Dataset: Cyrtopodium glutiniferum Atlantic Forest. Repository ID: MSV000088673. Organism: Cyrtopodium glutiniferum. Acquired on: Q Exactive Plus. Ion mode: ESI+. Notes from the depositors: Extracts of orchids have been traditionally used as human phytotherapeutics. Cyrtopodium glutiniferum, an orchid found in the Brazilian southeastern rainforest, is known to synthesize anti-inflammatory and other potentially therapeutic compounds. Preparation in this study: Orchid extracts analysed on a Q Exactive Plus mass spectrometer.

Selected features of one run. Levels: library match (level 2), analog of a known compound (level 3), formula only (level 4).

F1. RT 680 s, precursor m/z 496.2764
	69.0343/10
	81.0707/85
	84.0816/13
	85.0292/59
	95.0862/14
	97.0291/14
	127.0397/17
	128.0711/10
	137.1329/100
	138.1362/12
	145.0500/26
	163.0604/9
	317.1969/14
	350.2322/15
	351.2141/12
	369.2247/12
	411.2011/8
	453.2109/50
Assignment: Likely formula C22H38O11 ([M+NH4]+, ion C22H42NO11+).
Possible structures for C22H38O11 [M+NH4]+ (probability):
Jasminoside N, CC(C)=CCCC(C)=CCOC1OC(COC2OC(CO)C(O)C(O)C2O)C(O)C(O)C1O (0.12)
C=CC(C)(CCC=C(C)C)OC1OC(CO)C(OC2OC(CO)C(O)C(O)C2O)C(O)C1O (0.09)
CC(C)=CCCC(C)=CCOC1OC(CO)C(OC2OC(CO)C(O)C(O)C2O)C(O)C1O (0.06)
C=CC(C)(CCC=C(C)C)OC1OC(COC2OC(CO)C(O)C(O)C2O)C(O)C(O)C1O (in silico) (0.03)
something else (0.70)
Assigned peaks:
69.0343 C4H5O+
81.0707 C6H9+
85.0292 C4H5O2+
95.0862 C7H11+
97.0291 C5H5O2+
127.0397 C6H7O3+
137.1329 C10H17+
145.0500 C6H9O4+
163.0604 C6H11O5+
317.1969 C16H29O6+

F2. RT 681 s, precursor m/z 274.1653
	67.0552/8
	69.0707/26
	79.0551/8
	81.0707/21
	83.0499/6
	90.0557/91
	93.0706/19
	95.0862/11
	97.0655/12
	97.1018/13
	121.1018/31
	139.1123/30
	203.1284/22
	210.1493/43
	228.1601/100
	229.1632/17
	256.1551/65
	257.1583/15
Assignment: Likely formula C13H23NO5 ([M+H]+, ion C13H24NO5+).
Possible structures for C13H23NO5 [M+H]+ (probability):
10-(1-carboxyethylamino)-10-oxodecanoic acid, CC(NC(=O)CCCCCCCCC(=O)O)C(=O)O (in silico) (0.21)
something else (0.79)
Assigned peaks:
67.0552 C5H7+
69.0707 C5H9+
79.0551 C6H7+
81.0707 C6H9+
83.0499 C5H7O+
90.0557 C3H8NO2+
93.0706 C7H9+
95.0862 C7H11+
97.0655 C6H9O+
97.1018 C7H13+
121.1018 C9H13+
139.1123 C9H15O+
203.1284 C10H19O4+
210.1493 C12H20NO2+
228.1601 C12H22NO3+
256.1551 C13H22NO4+

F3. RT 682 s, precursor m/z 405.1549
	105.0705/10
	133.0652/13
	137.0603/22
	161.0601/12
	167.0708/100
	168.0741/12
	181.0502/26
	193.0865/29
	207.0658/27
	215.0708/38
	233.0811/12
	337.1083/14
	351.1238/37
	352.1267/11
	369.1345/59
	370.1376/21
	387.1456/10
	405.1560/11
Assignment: Likely formula C21H24O8 ([M+H]+, ion C21H25O8+).
Assigned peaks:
105.0705 C8H9+
133.0652 C9H9O+
137.0603 C8H9O2+
161.0601 C10H9O2+
167.0708 C9H11O3+
181.0502 C9H9O4+
193.0865 C11H13O3+
207.0658 C11H11O4+
215.0708 C13H11O3+
233.0811 C13H13O4+
337.1083 C20H17O5+
351.1238 C21H19O5+
369.1345 C21H21O6+
387.1456 C21H23O7+
405.1560 C21H25O8+ precursor

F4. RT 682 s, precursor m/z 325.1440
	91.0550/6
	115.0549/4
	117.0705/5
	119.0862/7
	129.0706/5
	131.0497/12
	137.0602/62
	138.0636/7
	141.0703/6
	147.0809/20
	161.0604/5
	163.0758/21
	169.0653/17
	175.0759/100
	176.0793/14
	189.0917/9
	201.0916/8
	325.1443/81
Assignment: The ion is C20H21O4+.
Possible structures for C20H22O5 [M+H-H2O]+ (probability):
COc1cc(C=CCOCC=Cc2ccc(O)c(OC)c2)ccc1O (0.10)
COc1cc(C2CCc3cc(C=CCO)cc(OC)c3O2)ccc1O (0.05)
something else (0.85)
Assigned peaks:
91.0550 C7H7+
115.0549 C9H7+
117.0705 C9H9+
119.0862 C9H11+
129.0706 C10H9+
131.0497 C9H7O+
137.0602 C8H9O2+
141.0703 C11H9+
147.0809 C10H11O+
161.0604 C10H9O2+
163.0758 C10H11O2+
169.0653 C12H9O+
175.0759 C11H11O2+
189.0917 C12H13O2+
201.0916 C13H13O2+
325.1443 C20H21O4+ precursor

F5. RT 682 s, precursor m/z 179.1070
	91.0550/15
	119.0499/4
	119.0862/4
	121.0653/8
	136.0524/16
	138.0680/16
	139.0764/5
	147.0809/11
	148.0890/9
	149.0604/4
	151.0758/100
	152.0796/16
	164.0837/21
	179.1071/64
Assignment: Likely formula C11H14O2 ([M+H]+, ion C11H15O2+). Likely class: Benzene and substituted derivatives.
Possible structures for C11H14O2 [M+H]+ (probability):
Methyl isoeugenol, CC=Cc1ccc(OC)c(OC)c1 (0.38)
something else (0.62)
Assigned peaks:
91.0550 C7H7+
119.0499 C8H7O+
119.0862 C9H11+
121.0653 C8H9O+
136.0524 C8H8O2+•
138.0680 C8H10O2+•
139.0764 C8H11O2+
147.0809 C10H11O+
149.0604 C9H9O2+
151.0758 C9H11O2+
164.0837 C10H12O2+•
179.1071 C11H15O2+ precursor

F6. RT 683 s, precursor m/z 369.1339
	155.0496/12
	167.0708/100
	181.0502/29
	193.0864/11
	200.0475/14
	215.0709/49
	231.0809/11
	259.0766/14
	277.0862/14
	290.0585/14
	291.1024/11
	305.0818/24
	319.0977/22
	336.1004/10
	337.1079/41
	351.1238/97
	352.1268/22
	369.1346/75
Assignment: The ion is C21H21O6+.
Assigned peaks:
155.0496 C11H7O+
167.0708 C9H11O3+
181.0502 C9H9O4+
193.0864 C11H13O3+
200.0475 C12H8O3+•
215.0709 C13H11O3+
231.0809 C17H11O+
259.0766 C18H11O2+
290.0585 C18H10O4+•
291.1024 C19H15O3+
305.0818 C19H13O4+
319.0977 C20H15O4+
336.1004 C20H16O5+•
337.1079 C20H17O5+
351.1238 C21H19O5+
369.1346 C21H21O6+ precursor

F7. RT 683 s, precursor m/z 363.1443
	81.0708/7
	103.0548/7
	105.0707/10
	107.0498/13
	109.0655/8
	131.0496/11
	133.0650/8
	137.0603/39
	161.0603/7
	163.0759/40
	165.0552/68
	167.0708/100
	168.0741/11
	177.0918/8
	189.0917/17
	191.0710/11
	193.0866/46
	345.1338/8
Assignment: The ion is C19H23O7+.
Assigned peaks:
81.0708 C6H9+
103.0548 C8H7+
105.0707 C8H9+
107.0498 C7H7O+
109.0655 C7H9O+
131.0496 C9H7O+
133.0650 C9H9O+
137.0603 C8H9O2+
161.0603 C10H9O2+
163.0759 C10H11O2+
165.0552 C9H9O3+
167.0708 C9H11O3+
177.0918 C11H13O2+
189.0917 C12H13O2+
191.0710 C11H11O3+
193.0866 C11H13O3+

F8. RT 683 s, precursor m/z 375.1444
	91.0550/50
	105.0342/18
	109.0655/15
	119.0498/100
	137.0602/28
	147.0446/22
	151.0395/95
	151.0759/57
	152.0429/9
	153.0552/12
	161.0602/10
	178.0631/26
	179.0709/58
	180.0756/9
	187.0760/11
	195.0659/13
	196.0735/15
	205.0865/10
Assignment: Likely formula C20H22O7 ([M+H]+, ion C20H23O7+).
Assigned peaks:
91.0550 C7H7+
105.0342 C7H5O+
109.0655 C7H9O+
119.0498 C8H7O+
137.0602 C8H9O2+
147.0446 C9H7O2+
151.0395 C8H7O3+
151.0759 C9H11O2+
153.0552 C8H9O3+
161.0602 C10H9O2+
178.0631 C10H10O3+•
179.0709 C10H11O3+
187.0760 C12H11O2+
195.0659 C10H11O4+
196.0735 C10H12O4+•
205.0865 C12H13O3+

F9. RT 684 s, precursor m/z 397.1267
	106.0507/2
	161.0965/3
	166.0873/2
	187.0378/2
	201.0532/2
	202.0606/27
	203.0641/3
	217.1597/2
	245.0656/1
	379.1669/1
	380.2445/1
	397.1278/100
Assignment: Likely formula C20H22O7 ([M+Na]+, ion C20H22NaO7+).
Possible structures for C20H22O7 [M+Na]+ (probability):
COc1cc(C(=O)C(CO)Oc2ccc(C=CCO)cc2OC)ccc1O (in silico) (0.18)
COc1cc(C2Oc3cc(C=CCO)cc(OC)c3OC2CO)ccc1O (0.04)
something else (0.78)
Assigned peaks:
161.0965 C11H13O+
187.0378 C9H8NaO3+
201.0532 C10H10NaO3+
202.0606 C10H11NaO3+•
397.1278 C20H22NaO7+ precursor

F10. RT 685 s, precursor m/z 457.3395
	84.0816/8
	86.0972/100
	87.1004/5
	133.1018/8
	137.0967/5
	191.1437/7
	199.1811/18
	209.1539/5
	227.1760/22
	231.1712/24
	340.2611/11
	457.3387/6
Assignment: Likely formula C23H44N4O5 ([M+H]+, ion C23H45N4O5+).
Assigned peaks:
84.0816 C5H10N+
86.0972 C5H12N+
133.1018 C10H13+
137.0967 C9H13O+
191.1437 C13H19O+
199.1811 C11H23N2O+
209.1539 C13H21O2+
227.1760 C12H23N2O2+
231.1712 C11H23N2O3+
340.2611 C18H34N3O3+
457.3387 C23H45N4O5+ precursor

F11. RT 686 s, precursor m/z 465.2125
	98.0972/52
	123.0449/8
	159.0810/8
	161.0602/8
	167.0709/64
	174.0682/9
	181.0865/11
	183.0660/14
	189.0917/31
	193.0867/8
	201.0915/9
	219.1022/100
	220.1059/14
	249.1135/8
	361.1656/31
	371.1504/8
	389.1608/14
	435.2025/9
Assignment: Likely formula C24H32O9 ([M+H]+, ion C24H33O9+).
Assigned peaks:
123.0449 C7H7O2+
159.0810 C11H11O+
161.0602 C10H9O2+
167.0709 C9H11O3+
181.0865 C10H13O3+
183.0660 C9H11O4+
189.0917 C12H13O2+
193.0867 C11H13O3+
201.0915 C13H13O2+
219.1022 C13H15O3+
249.1135 C14H17O4+
361.1656 C20H25O6+
371.1504 C21H23O6+
389.1608 C21H25O7+
435.2025 C23H31O8+

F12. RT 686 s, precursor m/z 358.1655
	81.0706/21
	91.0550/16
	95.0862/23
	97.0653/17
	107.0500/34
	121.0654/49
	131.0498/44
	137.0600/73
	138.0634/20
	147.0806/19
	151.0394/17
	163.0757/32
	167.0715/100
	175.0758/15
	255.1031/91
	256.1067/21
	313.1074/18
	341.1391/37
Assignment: The ion is C20H24NO5+.
Assigned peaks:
81.0706 C6H9+
91.0550 C7H7+
95.0862 C7H11+
97.0653 C6H9O+
107.0500 C7H7O+
121.0654 C8H9O+
131.0498 C9H7O+
137.0600 C8H9O2+
147.0806 C10H11O+
151.0394 C8H7O3+
163.0757 C10H11O2+
167.0715 C9H11O3+
175.0758 C11H11O2+
255.1031 C16H15O3+

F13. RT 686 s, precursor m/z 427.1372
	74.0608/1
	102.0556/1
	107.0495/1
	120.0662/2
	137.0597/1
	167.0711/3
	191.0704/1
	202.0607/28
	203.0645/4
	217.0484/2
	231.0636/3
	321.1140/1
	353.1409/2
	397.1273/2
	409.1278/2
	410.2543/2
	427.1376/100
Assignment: Likely formula C21H24O8 ([M+Na]+, ion C21H24NaO8+).
Possible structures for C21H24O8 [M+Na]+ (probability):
COc1cc(C=CCO)ccc1OC(CO)C(=O)c1cc(OC)c(O)c(OC)c1 (in silico) (0.16)
Nitidanin, COc1cc(C2Oc3cc(C=CCO)cc(OC)c3OC2CO)cc(OC)c1O (0.03)
something else (0.81)
Assigned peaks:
107.0495 C7H7O+
137.0597 C8H9O2+
167.0711 C9H11O3+
191.0704 C11H11O3+
202.0607 C10H11NaO3+•
217.0484 C10H10NaO4+
231.0636 C11H12NaO4+
321.1140 C20H17O4+
353.1409 C21H21O5+
397.1273 C20H22NaO7+
409.1278 C21H22NaO7+
427.1376 C21H24NaO8+ precursor

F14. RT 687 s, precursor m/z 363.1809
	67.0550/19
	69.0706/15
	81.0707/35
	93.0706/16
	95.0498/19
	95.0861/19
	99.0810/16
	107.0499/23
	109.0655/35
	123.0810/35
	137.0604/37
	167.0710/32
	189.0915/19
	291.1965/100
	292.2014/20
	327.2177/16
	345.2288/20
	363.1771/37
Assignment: Likely formula C20H26O6 ([M+H]+, ion C20H27O6+).
Assigned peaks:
67.0550 C5H7+
69.0706 C5H9+
81.0707 C6H9+
93.0706 C7H9+
95.0498 C6H7O+
95.0861 C7H11+
99.0810 C6H11O+
107.0499 C7H7O+
109.0655 C7H9O+
123.0810 C8H11O+
137.0604 C8H9O2+
167.0710 C9H11O3+
189.0915 C12H13O2+
291.1965 C18H27O3+

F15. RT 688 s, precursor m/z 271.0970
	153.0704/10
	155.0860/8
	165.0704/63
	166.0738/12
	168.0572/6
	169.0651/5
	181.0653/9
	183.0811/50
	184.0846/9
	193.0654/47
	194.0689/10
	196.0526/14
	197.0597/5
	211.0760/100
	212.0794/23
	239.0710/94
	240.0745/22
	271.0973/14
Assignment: The ion is C16H15O4+.
Assigned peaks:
153.0704 C12H9+
155.0860 C12H11+
165.0704 C13H9+
169.0651 C12H9O+
181.0653 C13H9O+
183.0811 C13H11O+
193.0654 C14H9O+
196.0526 C13H8O2+•
211.0760 C14H11O2+
239.0710 C15H11O3+
271.0973 C16H15O4+ precursor

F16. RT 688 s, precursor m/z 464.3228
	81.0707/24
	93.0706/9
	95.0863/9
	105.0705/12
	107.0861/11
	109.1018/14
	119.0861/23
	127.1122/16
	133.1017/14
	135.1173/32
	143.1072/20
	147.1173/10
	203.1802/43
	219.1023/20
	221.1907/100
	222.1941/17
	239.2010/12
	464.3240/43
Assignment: Likely formula C23H42O8 ([M+NH4]+, ion C23H46NO8+).
Assigned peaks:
81.0707 C6H9+
93.0706 C7H9+
95.0863 C7H11+
105.0705 C8H9+
107.0861 C8H11+
109.1018 C8H13+
119.0861 C9H11+
127.1122 C8H15O+
133.1017 C10H13+
135.1173 C10H15+
143.1072 C8H15O2+
147.1173 C11H15+
203.1802 C15H23+
219.1023 C13H15O3+
221.1907 C15H25O+
239.2010 C15H27O2+
464.3240 C23H46NO8+ precursor

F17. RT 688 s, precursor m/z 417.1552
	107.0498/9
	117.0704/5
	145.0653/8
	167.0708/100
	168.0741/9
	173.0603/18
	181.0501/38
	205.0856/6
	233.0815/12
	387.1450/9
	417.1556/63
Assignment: The ion is C22H25O8+.
Possible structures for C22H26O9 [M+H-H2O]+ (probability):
Ciwujiatone, COc1cc(C(=O)C2COC(c3cc(OC)c(O)c(OC)c3)C2CO)cc(OC)c1O (0.34)
something else (0.66)
Assigned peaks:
107.0498 C7H7O+
117.0704 C9H9+
145.0653 C10H9O+
167.0708 C9H11O3+
173.0603 C11H9O2+
181.0501 C9H9O4+
233.0815 C13H13O4+
387.1450 C21H23O7+
417.1556 C22H25O8+ precursor

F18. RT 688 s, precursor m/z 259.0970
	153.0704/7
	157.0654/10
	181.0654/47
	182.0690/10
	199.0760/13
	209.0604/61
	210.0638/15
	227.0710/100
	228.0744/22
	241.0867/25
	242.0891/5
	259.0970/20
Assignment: The ion is C15H15O4+.
Assigned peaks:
153.0704 C12H9+
157.0654 C11H9O+
181.0654 C13H9O+
199.0760 C13H11O2+
209.0604 C14H9O2+
227.0710 C14H11O3+
241.0867 C15H13O3+
259.0970 C15H15O4+ precursor

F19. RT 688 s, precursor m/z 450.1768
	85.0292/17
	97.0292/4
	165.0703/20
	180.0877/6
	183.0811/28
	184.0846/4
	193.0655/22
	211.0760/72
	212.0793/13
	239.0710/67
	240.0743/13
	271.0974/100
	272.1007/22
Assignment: Likely formula C22H24O9 ([M+NH4]+, ion C22H28NO9+).
Assigned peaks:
85.0292 C4H5O2+
97.0292 C5H5O2+
165.0703 C13H9+
180.0877 C6H14NO5+
183.0811 C13H11O+
193.0655 C14H9O+
211.0760 C14H11O2+
239.0710 C15H11O3+
271.0974 C16H15O4+

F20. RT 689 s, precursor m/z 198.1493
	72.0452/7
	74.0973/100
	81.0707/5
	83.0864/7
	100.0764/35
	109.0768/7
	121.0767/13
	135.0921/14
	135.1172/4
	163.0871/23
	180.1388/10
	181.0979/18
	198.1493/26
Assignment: The ion is C11H20NO2+.
Assigned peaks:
72.0452 C3H6NO+
74.0973 C4H12N+
81.0707 C6H9+
83.0864 C6H11+
100.0764 C5H10NO+
135.1172 C10H15+
180.1388 C11H18NO+
198.1493 C11H20NO2+ precursor

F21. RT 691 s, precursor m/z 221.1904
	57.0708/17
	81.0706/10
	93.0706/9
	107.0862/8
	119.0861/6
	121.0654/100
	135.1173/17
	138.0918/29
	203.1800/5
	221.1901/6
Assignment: The ion is C15H25O+.
Assigned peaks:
57.0708 C4H9+
81.0706 C6H9+
93.0706 C7H9+
107.0862 C8H11+
119.0861 C9H11+
121.0654 C8H9O+
135.1173 C10H15+
203.1800 C15H23+
221.1901 C15H25O+ precursor

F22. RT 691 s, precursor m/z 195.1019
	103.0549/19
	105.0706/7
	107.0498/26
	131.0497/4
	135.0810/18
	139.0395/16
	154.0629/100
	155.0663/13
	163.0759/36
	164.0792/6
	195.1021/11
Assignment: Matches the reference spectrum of 4-Allyl-2,6-dimethoxyphenol. Formula C11H14O3, ion [M+H]+, structure C=CCc1cc(OC)c(O)c(OC)c1. Class: Benzenoids > Phenols.
Assigned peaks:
103.0549 C8H7+
105.0706 C8H9+
107.0498 C7H7O+ hydroxybenzyl
131.0497 C9H7O+
135.0810 C9H11O+
139.0395 C7H7O3+
154.0629 C8H10O3+•
163.0759 C10H11O2+
195.1021 C11H15O3+ precursor

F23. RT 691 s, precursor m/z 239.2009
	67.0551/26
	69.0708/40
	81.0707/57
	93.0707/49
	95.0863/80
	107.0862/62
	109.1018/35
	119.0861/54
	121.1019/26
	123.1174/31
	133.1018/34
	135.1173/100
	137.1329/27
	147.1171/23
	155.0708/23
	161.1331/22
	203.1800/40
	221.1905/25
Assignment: The ion is C15H27O2+.
Assigned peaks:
67.0551 C5H7+
69.0708 C5H9+
81.0707 C6H9+
93.0707 C7H9+
95.0863 C7H11+
107.0862 C8H11+
109.1018 C8H13+
119.0861 C9H11+
121.1019 C9H13+
123.1174 C9H15+
135.1173 C10H15+
137.1329 C10H17+
161.1331 C12H17+
203.1800 C15H23+
221.1905 C15H25O+

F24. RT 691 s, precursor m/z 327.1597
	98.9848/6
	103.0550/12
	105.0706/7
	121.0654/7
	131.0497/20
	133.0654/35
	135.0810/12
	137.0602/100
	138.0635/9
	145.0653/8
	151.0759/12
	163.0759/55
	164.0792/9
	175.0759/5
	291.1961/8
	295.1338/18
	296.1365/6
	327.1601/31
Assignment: The ion is C20H23O4+.
Possible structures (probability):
Secoisolariciresinol, COc1cc(CC(CO)C(CO)Cc2ccc(O)c(OC)c2)ccc1O as [M+H-2H2O]+ (0.30)
COc1ccc2c(c1)CC(C1COc3ccc(OC)cc3C1)CO2 as [M+H]+ (0.03)
something else (0.67)
Assigned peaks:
103.0550 C8H7+
105.0706 C8H9+
121.0654 C8H9O+
131.0497 C9H7O+
133.0654 C9H9O+
135.0810 C9H11O+
137.0602 C8H9O2+
145.0653 C10H9O+
151.0759 C9H11O2+
163.0759 C10H11O2+
175.0759 C11H11O2+
295.1338 C19H19O3+
327.1601 C20H23O4+ precursor

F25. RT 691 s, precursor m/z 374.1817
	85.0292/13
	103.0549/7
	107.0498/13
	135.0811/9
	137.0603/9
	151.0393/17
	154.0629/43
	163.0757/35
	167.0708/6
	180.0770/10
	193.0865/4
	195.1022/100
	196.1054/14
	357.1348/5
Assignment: Likely formula C17H24O8 ([M+NH4]+, ion C17H28NO8+). Likely class: Organooxygen compounds.
Assigned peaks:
85.0292 C4H5O2+
103.0549 C8H7+
107.0498 C7H7O+
135.0811 C9H11O+
137.0603 C8H9O2+
151.0393 C8H7O3+
154.0629 C8H10O3+•
163.0757 C10H11O2+
167.0708 C9H11O3+
193.0865 C11H13O3+
195.1022 C11H15O3+

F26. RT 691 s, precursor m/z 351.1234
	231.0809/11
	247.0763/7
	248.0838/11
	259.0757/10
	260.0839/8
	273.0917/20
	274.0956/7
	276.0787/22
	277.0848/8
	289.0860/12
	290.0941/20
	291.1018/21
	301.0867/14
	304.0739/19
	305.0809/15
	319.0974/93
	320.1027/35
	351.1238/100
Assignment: The ion is C21H19O5+.
Assigned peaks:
231.0809 C17H11O+
247.0763 C17H11O2+
248.0838 C17H12O2+•
273.0917 C19H13O2+
276.0787 C18H12O3+•
301.0867 C20H13O3+
304.0739 C19H12O4+•
319.0974 C20H15O4+
351.1238 C21H19O5+ precursor

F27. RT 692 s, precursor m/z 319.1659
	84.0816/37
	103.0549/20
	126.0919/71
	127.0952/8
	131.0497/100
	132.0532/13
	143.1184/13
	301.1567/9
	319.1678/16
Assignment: Likely formula C17H22N2O4 ([M+H]+, ion C17H23N2O4+).
Possible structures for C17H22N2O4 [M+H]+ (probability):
CC(=O)NCCCCC(NC(=O)C=Cc1ccccc1)C(=O)O (in silico) (0.11)
CC(=O)NC(CCCCNC(=O)C=Cc1ccccc1)C(=O)O (in silico) (0.08)
something else (0.81)
Assigned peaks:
84.0816 C5H10N+
103.0549 C8H7+
126.0919 C7H12NO+
131.0497 C9H7O+
143.1184 C7H15N2O+
301.1567 C17H21N2O3+
319.1678 C17H23N2O4+ precursor

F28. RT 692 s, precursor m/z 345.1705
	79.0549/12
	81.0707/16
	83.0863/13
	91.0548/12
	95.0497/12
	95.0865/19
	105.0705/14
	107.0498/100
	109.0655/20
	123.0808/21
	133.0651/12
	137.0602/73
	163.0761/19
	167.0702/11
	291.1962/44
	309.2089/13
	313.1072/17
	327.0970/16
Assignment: Likely formula C20H24O5 ([M+H]+, ion C20H25O5+).
Assigned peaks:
79.0549 C6H7+
81.0707 C6H9+
83.0863 C6H11+
91.0548 C7H7+
95.0497 C6H7O+
95.0865 C7H11+
105.0705 C8H9+
107.0498 C7H7O+
109.0655 C7H9O+
123.0808 C8H11O+
133.0651 C9H9O+
137.0602 C8H9O2+
163.0761 C10H11O2+
167.0702 C9H11O3+

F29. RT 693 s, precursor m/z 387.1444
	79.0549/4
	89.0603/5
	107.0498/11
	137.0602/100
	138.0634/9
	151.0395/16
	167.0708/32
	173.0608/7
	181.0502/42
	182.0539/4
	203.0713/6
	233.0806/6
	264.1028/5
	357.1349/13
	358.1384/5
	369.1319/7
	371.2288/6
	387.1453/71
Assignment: The ion is C21H23O7+.
Assigned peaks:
79.0549 C6H7+
89.0603 C4H9O2+
107.0498 C7H7O+
137.0602 C8H9O2+
151.0395 C8H7O3+
167.0708 C9H11O3+
173.0608 C11H9O2+
181.0502 C9H9O4+
203.0713 C12H11O3+
357.1349 C20H21O6+
387.1453 C21H23O7+ precursor
